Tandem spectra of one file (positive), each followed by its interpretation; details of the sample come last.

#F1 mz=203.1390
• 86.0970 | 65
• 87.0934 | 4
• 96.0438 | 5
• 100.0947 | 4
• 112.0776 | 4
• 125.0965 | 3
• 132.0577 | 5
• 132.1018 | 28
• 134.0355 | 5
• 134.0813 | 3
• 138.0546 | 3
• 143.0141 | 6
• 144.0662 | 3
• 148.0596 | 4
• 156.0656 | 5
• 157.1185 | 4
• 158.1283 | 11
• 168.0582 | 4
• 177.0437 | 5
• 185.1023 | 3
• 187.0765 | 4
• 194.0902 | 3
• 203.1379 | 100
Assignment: Ion C9H19N2O3+, likely [M+H]+ of C9H18N2O3; structure open. Likely class: Carboxylic acids and derivatives. Retention time: 33 s.
Structure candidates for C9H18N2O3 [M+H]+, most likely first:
Ala-Ile, CCC(C)C(NC(=O)C(C)N)C(=O)O 0.15
Ala-Leu, CC(C)CC(NC(=O)C(C)N)C(=O)O 0.07
Leu-ala, CC(C)CC(N)C(=O)NC(C)C(=O)O 0.04
none of these 0.74
Assigned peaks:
m/z 86.0970 C5H12N+
m/z 96.0438 C5H6NO+
m/z 125.0965 C8H13O+ (loss of CH6N2O2)
m/z 132.1018 C6H14NO2+ (loss of C3H5NO)
m/z 134.0813 C5H12NO3+ (loss of C4H7N)
m/z 144.0662 C6H10NO3+ (loss of C3H9N)
m/z 203.1379 C9H19N2O3+ precursor

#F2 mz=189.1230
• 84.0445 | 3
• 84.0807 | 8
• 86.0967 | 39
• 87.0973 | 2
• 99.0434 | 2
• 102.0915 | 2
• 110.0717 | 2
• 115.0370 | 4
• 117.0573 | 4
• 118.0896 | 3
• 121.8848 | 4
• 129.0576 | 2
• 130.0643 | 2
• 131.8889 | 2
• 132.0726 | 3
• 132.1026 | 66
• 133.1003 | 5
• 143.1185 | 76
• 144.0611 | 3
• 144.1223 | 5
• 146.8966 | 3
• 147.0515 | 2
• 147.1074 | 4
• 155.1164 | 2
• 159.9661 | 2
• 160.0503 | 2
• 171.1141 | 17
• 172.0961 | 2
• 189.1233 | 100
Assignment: Ion C8H17N2O3+, likely [M+H]+ of C8H16N2O3; structure open. Likely class: Carboxylic acids and derivatives. Retention time: 55 s.
Structure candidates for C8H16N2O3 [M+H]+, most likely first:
Gly-Ile, CCC(C)C(NC(=O)CN)C(=O)O 0.17
none of these 0.83
Assigned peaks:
m/z 84.0807 C5H10N+
m/z 86.0967 C5H12N+
m/z 132.1026 C6H14NO2+ (loss of C2H3NO)
m/z 143.1185 C7H15N2O+ (loss of CH2O2)
m/z 189.1233 C8H17N2O3+ precursor

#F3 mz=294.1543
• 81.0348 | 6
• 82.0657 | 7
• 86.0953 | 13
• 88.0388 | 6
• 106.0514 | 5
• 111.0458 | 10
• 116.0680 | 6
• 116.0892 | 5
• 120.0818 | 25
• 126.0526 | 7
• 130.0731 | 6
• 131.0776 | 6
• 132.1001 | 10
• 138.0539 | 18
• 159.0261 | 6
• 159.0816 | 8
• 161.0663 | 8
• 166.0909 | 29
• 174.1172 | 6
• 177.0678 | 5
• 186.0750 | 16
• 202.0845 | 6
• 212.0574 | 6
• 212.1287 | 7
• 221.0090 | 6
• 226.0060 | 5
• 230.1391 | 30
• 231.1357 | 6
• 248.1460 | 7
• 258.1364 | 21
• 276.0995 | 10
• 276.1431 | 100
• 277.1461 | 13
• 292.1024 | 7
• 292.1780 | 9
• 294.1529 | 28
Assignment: Ion formula C12H24NO7+; adduct and structure open. Retention time: 31 s.
Assigned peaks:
m/z 82.0657 C5H8N+
m/z 88.0388 C3H6NO2+
m/z 138.0539 C7H8NO2+
m/z 212.1287 C11H18NO3+ (loss of CH6O4)
m/z 230.1391 C11H20NO4+ (loss of CH2O2 + H2O)
m/z 276.1431 C12H22NO6+ (loss of H2O)
m/z 294.1529 C12H24NO7+ precursor

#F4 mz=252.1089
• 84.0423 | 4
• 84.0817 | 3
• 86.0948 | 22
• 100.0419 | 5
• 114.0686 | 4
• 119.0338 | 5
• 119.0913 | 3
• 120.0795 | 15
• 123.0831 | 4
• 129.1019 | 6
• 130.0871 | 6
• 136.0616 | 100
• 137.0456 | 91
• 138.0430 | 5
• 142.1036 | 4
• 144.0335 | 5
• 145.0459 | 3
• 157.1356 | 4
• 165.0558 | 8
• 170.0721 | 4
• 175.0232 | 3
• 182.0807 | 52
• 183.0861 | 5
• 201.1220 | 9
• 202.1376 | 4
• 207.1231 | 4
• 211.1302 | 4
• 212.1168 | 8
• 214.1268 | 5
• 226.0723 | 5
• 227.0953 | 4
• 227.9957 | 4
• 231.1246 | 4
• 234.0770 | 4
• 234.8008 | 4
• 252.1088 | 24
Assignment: Ion C10H14N5O3+, likely [M+H]+ of C10H13N5O3; structure open. Retention time: 45 s.
Structure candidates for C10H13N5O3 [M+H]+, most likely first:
cordycepin, Nc1ncnc2c1ncn2C1OC(CO)CC1O 0.26
5'-deoxyadenosine, CC1OC(n2cnc3c(N)ncnc32)C(O)C1O 0.08
Oxetanocin A, Nc1ncnc2c1ncn2C1OC(CO)C1CO 0.06
Nc1ncnc2c1ncn2C1OCC(CO)C1O 0.03
none of these 0.57
Assigned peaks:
m/z 130.0871 C6H12NO2+
m/z 136.0616 C5H6N5+
m/z 137.0456 C5H5N4O+
m/z 252.1088 C10H14N5O3+ precursor

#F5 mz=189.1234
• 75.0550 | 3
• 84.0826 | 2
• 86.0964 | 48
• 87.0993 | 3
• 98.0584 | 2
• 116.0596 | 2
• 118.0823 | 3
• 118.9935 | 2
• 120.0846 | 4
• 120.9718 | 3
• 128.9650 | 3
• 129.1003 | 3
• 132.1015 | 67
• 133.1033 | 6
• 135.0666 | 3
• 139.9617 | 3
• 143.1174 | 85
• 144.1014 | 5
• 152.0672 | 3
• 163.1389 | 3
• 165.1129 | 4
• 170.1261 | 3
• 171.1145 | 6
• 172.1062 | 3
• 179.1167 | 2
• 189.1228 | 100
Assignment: Ion C8H17N2O3+, likely [M+H]+ of C8H16N2O3; structure open. Likely class: Carboxylic acids and derivatives. Retention time: 53 s.
Structure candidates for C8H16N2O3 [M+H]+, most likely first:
Gly-Ile, CCC(C)C(NC(=O)CN)C(=O)O 0.07
Gly-Leu, CC(C)CC(NC(=O)CN)C(=O)O 0.07
none of these 0.86
Assigned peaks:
m/z 86.0964 C5H12N+
m/z 132.1015 C6H14NO2+ (loss of C2H3NO)
m/z 143.1174 C7H15N2O+ (loss of CH2O2)
m/z 144.1014 C7H14NO2+ (loss of CH3NO)
m/z 189.1228 C8H17N2O3+ precursor

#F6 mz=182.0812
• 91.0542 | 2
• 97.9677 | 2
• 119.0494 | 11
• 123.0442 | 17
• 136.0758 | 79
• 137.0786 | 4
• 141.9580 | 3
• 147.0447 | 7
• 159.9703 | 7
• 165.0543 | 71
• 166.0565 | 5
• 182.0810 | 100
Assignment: C9H11NO3, seen as [M+H]+. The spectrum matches Tyrosine, NC(Cc1ccc(O)cc1)C(=O)O (MSI level 2). A positional isomer or stereoisomer could give the same spectrum. Belongs to Organic acids and derivatives > Carboxylic acids and derivatives. Retention time: 34 s.
Assigned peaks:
m/z 119.0494 C8H7O+ (loss of CH5NO2)
m/z 123.0442 C7H7O2+ (loss of C2H5NO)
m/z 136.0758 C8H10NO+ (loss of CH2O2)
m/z 147.0447 C9H7O2+ (loss of H2O + NH3)
m/z 165.0543 C9H9O3+ (loss of NH3)
m/z 182.0810 C9H12NO3+ precursor

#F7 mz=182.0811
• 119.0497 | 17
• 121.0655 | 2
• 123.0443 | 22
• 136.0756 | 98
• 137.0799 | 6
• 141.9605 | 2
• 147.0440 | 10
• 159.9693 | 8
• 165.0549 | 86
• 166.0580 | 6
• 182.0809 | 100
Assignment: [M+H]+, C9H11NO3, NC(Cc1ccc(O)cc1)C(=O)O, Tyrosine [level 2]. Compound class: Carboxylic acids and derivatives. Retention time: 33 s.
Assigned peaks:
m/z 119.0497 C8H7O+ (loss of CH5NO2)
m/z 123.0443 C7H7O2+ (loss of C2H5NO)
m/z 136.0756 C8H10NO+ (loss of CH2O2)
m/z 147.0440 C9H7O2+ (loss of H2O + NH3)
m/z 165.0549 C9H9O3+ (loss of NH3)
m/z 182.0809 C9H12NO3+ precursor

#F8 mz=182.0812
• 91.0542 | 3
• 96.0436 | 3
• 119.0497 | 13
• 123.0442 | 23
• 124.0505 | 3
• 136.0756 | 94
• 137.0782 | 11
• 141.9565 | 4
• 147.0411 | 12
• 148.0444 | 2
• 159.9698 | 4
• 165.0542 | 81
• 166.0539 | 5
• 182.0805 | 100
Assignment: C9H11NO3, seen as [M+H]+. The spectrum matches Tyrosine, NC(Cc1ccc(O)cc1)C(=O)O (MSI level 2). Isomers are not excluded. Class: Carboxylic acids and derivatives. Retention time: 21 s.
Assigned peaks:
m/z 119.0497 C8H7O+ (loss of CH5NO2)
m/z 123.0442 C7H7O2+ (loss of C2H5NO)
m/z 136.0756 C8H10NO+ (loss of CH2O2)
m/z 165.0542 C9H9O3+ (loss of NH3)
m/z 182.0805 C9H12NO3+ precursor

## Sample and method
Organism or sample type: Mus musculus
Instrument: Bruker impact HD (Q-TOF)
Preparation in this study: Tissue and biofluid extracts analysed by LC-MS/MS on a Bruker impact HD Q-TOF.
This injection: time: embryonic day 17.5; treatment: saline (vehicle control)
Dataset: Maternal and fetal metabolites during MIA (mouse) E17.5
